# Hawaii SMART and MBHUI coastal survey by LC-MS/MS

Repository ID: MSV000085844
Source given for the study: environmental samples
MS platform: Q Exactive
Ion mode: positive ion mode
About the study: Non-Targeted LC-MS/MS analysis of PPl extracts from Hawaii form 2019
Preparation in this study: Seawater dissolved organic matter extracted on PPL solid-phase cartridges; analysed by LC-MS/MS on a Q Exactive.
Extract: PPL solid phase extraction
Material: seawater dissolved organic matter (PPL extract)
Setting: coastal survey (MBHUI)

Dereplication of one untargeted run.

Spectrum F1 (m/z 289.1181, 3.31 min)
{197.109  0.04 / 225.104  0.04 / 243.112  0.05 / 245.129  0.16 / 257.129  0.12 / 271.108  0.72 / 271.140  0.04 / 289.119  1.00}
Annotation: C15H17N2O4+; most likely C15H16N2O4 as [M+H]+. No structure assigned.
Fragment ions: 289.119 C15H17N2O4+ (precursor); 271.108 C15H15N2O3+ (H2O lost); 245.129 C14H17N2O2+ (CO2 lost)

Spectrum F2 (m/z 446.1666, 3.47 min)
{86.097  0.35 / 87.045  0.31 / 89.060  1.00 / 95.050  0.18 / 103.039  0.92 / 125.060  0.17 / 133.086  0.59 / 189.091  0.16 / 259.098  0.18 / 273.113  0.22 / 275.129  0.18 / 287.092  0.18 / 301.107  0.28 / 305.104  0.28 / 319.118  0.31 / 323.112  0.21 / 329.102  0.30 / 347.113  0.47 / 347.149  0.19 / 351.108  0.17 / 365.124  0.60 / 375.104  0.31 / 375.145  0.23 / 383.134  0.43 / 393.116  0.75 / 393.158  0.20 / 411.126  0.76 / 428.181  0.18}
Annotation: Composition C19H28NO11+; not identified further.
Fragment ions: 383.134 C18H23O9+ (CH5NO2 lost); 365.124 C18H21O8+ (CH7NO3 lost); 351.108 C17H19O8+ (C2H9NO3 lost); 347.113 C18H19O7+ (CH9NO4 lost); 329.102 C18H17O6+ (CH11NO5 lost); 323.112 C16H19O7+ (C3H9NO4 lost); 319.118 C17H19O6+ (C2H9NO5 lost); 301.107 C17H17O5+ (C2H11NO6 lost); 287.092 C16H15O5+ (C3H13NO6 lost); 275.129 C16H19O4+ (C3H9NO7 lost); 273.113 C16H17O4+ (C3H11NO7 lost); 189.091 C12H13O2+; 125.060 C7H9O2+; 103.039 C4H7O3+; 95.050 C6H7O+; 89.060 C4H9O2+; 87.045 C4H7O2+

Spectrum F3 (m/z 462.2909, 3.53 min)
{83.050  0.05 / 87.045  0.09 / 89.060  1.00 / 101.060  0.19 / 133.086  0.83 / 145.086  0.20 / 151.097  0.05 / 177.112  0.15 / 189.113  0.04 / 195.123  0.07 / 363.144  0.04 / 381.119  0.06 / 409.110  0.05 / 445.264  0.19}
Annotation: C19H44NO11+; most likely C19H40O11 as [M+NH4]+. No structure assigned.
Fragment ions: 445.264 C19H41O11+ (NH3 lost); 195.123 C8H19O5+; 189.113 C9H17O4+; 177.112 C8H17O4+; 151.097 C6H15O4+; 101.060 C5H9O2+; 89.060 C4H9O2+; 87.045 C4H7O2+; 83.050 C5H7O+

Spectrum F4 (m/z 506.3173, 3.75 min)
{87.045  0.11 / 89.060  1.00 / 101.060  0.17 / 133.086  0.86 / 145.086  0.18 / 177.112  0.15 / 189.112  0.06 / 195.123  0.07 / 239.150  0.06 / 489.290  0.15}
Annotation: C21H48NO12+; most likely C21H44O12 as [M+NH4]+. No structure assigned.
Fragment ions: 489.290 C21H45O12+ (NH3 lost); 239.150 C10H23O6+; 195.123 C8H19O5+; 189.112 C9H17O4+; 177.112 C8H17O4+; 101.060 C5H9O2+; 89.060 C4H9O2+; 87.045 C4H7O2+
Chance of each structure for C21H44O12 [M+NH4]+: OCCOCCOCCOCCOCCOCC(O)COCCOCCOCCOCCO (in silico) 0.06; OCCOCCOCCOCCOCCOCCOCC(O)COCCOCCOCCO (in silico) 0.06; something else 0.88

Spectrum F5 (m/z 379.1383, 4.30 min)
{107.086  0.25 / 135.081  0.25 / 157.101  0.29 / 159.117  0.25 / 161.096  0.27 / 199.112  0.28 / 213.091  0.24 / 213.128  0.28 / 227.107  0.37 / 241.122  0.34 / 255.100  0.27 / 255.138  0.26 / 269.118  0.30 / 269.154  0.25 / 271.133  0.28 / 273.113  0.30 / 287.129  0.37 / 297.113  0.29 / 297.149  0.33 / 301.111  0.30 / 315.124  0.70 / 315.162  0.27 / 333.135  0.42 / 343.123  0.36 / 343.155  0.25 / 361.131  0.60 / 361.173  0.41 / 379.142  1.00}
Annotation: Composition C19H23O8+; not identified further.
Fragment ions: 379.142 C19H23O8+ (precursor); 315.124 C18H19O5+ (CH2O2 + H2O lost); 297.113 C18H17O4+ (CH6O4 lost); 287.129 C17H19O4+ (C2H4O4 lost); 273.113 C16H17O4+ (C3H6O4 lost); 271.133 C17H19O3+ (C2H4O5 lost); 269.118 C17H17O3+ (C2H6O5 lost); 255.138 C17H19O2+ (C2H4O6 lost); 241.122 C16H17O2+ (C3H6O6 lost); 227.107 C15H15O2+ (C4H8O6 lost); 213.128 C15H17O+ (C4H6O7 lost); 213.091 C14H13O2+ (C5H10O6 lost); 199.112 C14H15O+ (C5H8O7 lost); 161.096 C11H13O+; 159.117 C12H15+; 157.101 C12H13+; 135.081 C9H11O+; 107.086 C8H11+

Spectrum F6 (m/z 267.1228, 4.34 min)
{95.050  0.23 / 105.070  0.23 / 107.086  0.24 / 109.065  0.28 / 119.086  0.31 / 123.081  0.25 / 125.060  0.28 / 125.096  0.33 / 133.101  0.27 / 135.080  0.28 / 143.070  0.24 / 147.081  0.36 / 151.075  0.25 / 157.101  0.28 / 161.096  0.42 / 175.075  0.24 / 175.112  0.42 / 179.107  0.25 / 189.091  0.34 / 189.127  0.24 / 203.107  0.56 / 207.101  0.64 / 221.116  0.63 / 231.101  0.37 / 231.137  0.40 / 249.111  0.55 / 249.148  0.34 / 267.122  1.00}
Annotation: Composition C14H19O5+; not identified further.
Fragment ions: 267.122 C14H19O5+ (precursor); 207.101 C12H15O3+ (C2H4O2 lost); 203.107 C13H15O2+ (CH2O2 + H2O lost); 189.127 C13H17O+ (CH2O4 lost); 189.091 C12H13O2+ (C2H6O3 lost); 179.107 C11H15O2+ (C3H4O3 lost); 175.112 C12H15O+ (C2H4O4 lost); 175.075 C11H11O2+ (C3H8O3 lost); 161.096 C11H13O+ (C3H6O4 lost); 157.101 C12H13+ (C2H6O5 lost); 151.075 C9H11O2+ (C5H8O3 lost); 147.081 C10H11O+ (C4H8O4 lost); 143.070 C7H11O3+ (C7H8O2 lost); 135.080 C9H11O+ (C5H8O4 lost); 125.096 C8H13O+ (C6H6O4 lost); 125.060 C7H9O2+ (C7H10O3 lost); 123.081 C8H11O+ (C6H8O4 lost); 119.086 C9H11+ (C5H8O5 lost); 109.065 C7H9O+ (C7H10O4 lost); 107.086 C8H11+ (C6H8O5 lost); 105.070 C8H9+ (C6H10O5 lost); 95.050 C6H7O+ (C8H12O4 lost)
Chance of each structure for C14H18O5 [M+H]+: CC1C(=O)OC2C(=O)C3(CCC(=O)O3)C(C)CCC12 0.10; something else 0.90

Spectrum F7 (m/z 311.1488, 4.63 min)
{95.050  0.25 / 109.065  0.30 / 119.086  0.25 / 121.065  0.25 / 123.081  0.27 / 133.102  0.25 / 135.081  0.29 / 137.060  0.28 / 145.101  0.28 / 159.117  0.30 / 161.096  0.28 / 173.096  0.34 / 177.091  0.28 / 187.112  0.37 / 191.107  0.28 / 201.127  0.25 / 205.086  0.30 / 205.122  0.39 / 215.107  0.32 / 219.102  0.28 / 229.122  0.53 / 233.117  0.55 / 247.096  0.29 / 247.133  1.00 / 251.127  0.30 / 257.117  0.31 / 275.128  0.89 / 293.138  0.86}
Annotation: C16H23O6+; most likely C16H22O6 as [M+H]+. No structure assigned.
Fragment ions: 293.138 C16H21O5+ (H2O lost); 275.128 C16H19O4+ (2 H2O lost); 257.117 C16H17O3+ (3 H2O lost); 247.133 C15H19O3+ (CH2O2 + H2O lost); 247.096 C14H15O4+ (C2H8O2 lost); 233.117 C14H17O3+ (C2H6O3 lost); 229.122 C15H17O2+ (CH6O4 lost); 219.102 C13H15O3+ (C3H8O3 lost); 215.107 C14H15O2+ (C2H8O4 lost); 205.122 C13H17O2+ (C3H6O4 lost); 205.086 C12H13O3+ (C4H10O3 lost); 201.127 C14H17O+ (C2H6O5 lost); 191.107 C12H15O2+ (C4H8O4 lost); 187.112 C13H15O+ (C3H8O5 lost); 177.091 C11H13O2+ (C5H10O4 lost); 173.096 C12H13O+ (C4H10O5 lost); 161.096 C11H13O+ (C5H10O5 lost); 159.117 C12H15+ (C4H8O6 lost); 137.060 C8H9O2+ (C8H14O4 lost); 135.081 C9H11O+ (C7H12O5 lost); 123.081 C8H11O+ (C8H12O5 lost); 121.065 C8H9O+ (C8H14O5 lost); 119.086 C9H11+ (C7H12O6 lost); 109.065 C7H9O+; 95.050 C6H7O+

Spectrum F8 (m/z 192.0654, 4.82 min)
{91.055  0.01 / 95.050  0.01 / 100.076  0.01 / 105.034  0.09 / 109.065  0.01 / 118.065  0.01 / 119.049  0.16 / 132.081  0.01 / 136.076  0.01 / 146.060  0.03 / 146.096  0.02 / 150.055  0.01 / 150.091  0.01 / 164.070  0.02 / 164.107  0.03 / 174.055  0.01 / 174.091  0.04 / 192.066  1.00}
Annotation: C10H10NO3+; most likely C10H9NO3 as [M+H]+. No structure assigned. Class: Benzene and substituted derivatives.
Fragment ions: 192.066 C10H10NO3+ (precursor); 174.055 C10H8NO2+ (H2O lost); 164.070 C9H10NO2+ (CO lost); 150.055 C8H8NO2+ (C2H2O lost); 146.060 C9H8NO+ (CH2O2 lost); 136.076 C8H10NO+ (C2O2 lost); 119.049 C8H7O+ (C2H3NO2 lost); 118.065 C8H8N+ (C2H2O3 lost); 109.065 C7H9O+ (C3HNO2 lost); 105.034 C7H5O+ (C3H5NO2 lost); 95.050 C6H7O+ (C4H3NO2 lost); 91.055 C7H7+ (C3H3NO3 lost)

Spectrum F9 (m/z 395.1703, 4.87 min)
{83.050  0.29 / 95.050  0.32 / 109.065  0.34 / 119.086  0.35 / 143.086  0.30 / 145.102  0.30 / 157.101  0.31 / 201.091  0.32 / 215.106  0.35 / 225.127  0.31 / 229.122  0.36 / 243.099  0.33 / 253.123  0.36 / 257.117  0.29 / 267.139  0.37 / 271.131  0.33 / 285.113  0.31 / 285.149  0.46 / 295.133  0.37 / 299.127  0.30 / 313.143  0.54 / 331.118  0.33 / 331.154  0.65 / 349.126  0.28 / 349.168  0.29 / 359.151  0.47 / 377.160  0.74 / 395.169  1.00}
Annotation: C20H27O8+; most likely C20H26O8 as [M+H]+. No structure assigned. Class: Prenol lipids.
Fragment ions: 395.169 C20H27O8+ (precursor); 377.160 C20H25O7+ (H2O lost); 331.154 C19H23O5+ (CH2O2 + H2O lost); 331.118 C18H19O6+ (C2H8O2 lost); 313.143 C19H21O4+ (CH6O4 lost); 295.133 C19H19O3+ (CH8O5 lost); 285.149 C18H21O3+ (C2H6O5 lost); 285.113 C17H17O4+ (C3H10O4 lost); 267.139 C18H19O2+ (C2H8O6 lost); 257.117 C16H17O3+ (C4H10O5 lost); 253.123 C17H17O2+ (C3H10O6 lost); 229.122 C15H17O2+ (C5H10O6 lost); 225.127 C16H17O+ (C4H10O7 lost); 215.106 C14H15O2+ (C6H12O6 lost); 201.091 C13H13O2+ (C7H14O6 lost); 157.101 C12H13+; 143.086 C11H11+; 119.086 C9H11+; 109.065 C7H9O+; 95.050 C6H7O+; 83.050 C5H7O+

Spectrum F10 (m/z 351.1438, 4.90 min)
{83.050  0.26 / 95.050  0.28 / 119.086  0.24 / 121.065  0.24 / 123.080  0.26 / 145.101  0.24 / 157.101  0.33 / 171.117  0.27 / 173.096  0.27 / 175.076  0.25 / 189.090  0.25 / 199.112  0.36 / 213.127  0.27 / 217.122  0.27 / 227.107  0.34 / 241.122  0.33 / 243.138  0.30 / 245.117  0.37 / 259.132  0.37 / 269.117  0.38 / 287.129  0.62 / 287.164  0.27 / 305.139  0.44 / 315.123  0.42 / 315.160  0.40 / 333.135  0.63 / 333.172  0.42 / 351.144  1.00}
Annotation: Composition C18H23O7+; not identified further.
Fragment ions: 351.144 C18H23O7+ (precursor); 333.135 C18H21O6+ (H2O lost); 315.123 C18H19O5+ (2 H2O lost); 305.139 C17H21O5+ (CH2O2 lost); 287.129 C17H19O4+ (CH2O2 + H2O lost); 269.117 C17H17O3+ (CH6O4 lost); 245.117 C15H17O3+ (C3H6O4 lost); 243.138 C16H19O2+ (C2H4O5 lost); 241.122 C16H17O2+ (C2H6O5 lost); 227.107 C15H15O2+ (C3H8O5 lost); 217.122 C14H17O2+ (C4H6O5 lost); 213.127 C15H17O+ (C3H6O6 lost); 199.112 C14H15O+ (C4H8O6 lost); 189.090 C12H13O2+ (C6H10O5 lost); 175.076 C11H11O2+ (C7H12O5 lost); 173.096 C12H13O+ (C6H10O6 lost); 171.117 C13H15+ (C5H8O7 lost); 157.101 C12H13+ (C6H10O7 lost); 123.080 C8H11O+; 121.065 C8H9O+; 119.086 C9H11+; 95.050 C6H7O+; 83.050 C5H7O+

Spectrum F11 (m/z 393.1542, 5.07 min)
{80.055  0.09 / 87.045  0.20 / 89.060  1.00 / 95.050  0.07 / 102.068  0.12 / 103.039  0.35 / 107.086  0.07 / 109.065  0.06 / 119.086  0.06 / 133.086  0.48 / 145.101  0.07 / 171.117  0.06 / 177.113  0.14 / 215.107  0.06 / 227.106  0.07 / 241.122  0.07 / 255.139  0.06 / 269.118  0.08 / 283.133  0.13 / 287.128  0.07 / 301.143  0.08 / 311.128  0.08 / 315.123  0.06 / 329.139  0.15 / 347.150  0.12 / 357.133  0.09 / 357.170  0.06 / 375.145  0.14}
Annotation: Composition C20H25O8+; not identified further.
Fragment ions: 375.145 C20H23O7+ (H2O lost); 357.133 C20H21O6+ (2 H2O lost); 347.150 C19H23O6+ (CH2O2 lost); 329.139 C19H21O5+ (CH2O2 + H2O lost); 315.123 C18H19O5+ (C2H6O3 lost); 311.128 C19H19O4+ (CH6O4 lost); 301.143 C18H21O4+ (C2H4O4 lost); 287.128 C17H19O4+ (C3H6O4 lost); 283.133 C18H19O3+ (C2H6O5 lost); 269.118 C17H17O3+ (C3H8O5 lost); 255.139 C17H19O2+ (C3H6O6 lost); 241.122 C16H17O2+ (C4H8O6 lost); 215.107 C14H15O2+ (C6H10O6 lost); 177.113 C8H17O4+; 171.117 C13H15+; 119.086 C9H11+; 109.065 C7H9O+; 107.086 C8H11+; 103.039 C4H7O3+; 95.050 C6H7O+; 89.060 C4H9O2+; 87.045 C4H7O2+

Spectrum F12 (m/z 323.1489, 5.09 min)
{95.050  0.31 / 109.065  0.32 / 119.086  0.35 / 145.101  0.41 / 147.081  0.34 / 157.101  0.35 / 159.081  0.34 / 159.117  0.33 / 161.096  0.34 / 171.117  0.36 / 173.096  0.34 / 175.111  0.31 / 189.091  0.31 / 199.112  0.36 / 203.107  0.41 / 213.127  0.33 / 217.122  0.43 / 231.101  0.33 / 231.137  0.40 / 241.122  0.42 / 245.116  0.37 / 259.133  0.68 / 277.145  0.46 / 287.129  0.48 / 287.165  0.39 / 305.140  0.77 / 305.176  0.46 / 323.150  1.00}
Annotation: Composition C17H23O6+; not identified further.
Fragment ions: 323.150 C17H23O6+ (precursor); 305.140 C17H21O5+ (H2O lost); 287.129 C17H19O4+ (2 H2O lost); 259.133 C16H19O3+ (CH2O2 + H2O lost); 241.122 C16H17O2+ (CH6O4 lost); 231.137 C15H19O2+ (C2H4O4 lost); 231.101 C14H15O3+ (C3H8O3 lost); 217.122 C14H17O2+ (C3H6O4 lost); 213.127 C15H17O+ (C2H6O5 lost); 203.107 C13H15O2+ (C4H8O4 lost); 199.112 C14H15O+ (C3H8O5 lost); 189.091 C12H13O2+ (C5H10O4 lost); 175.111 C12H15O+ (C5H8O5 lost); 173.096 C12H13O+ (C5H10O5 lost); 171.117 C13H15+ (C4H8O6 lost); 161.096 C11H13O+ (C6H10O5 lost); 159.117 C12H15+ (C5H8O6 lost); 159.081 C11H11O+ (C6H12O5 lost); 157.101 C12H13+ (C5H10O6 lost); 147.081 C10H11O+ (C7H12O5 lost); 119.086 C9H11+; 109.065 C7H9O+; 95.050 C6H7O+
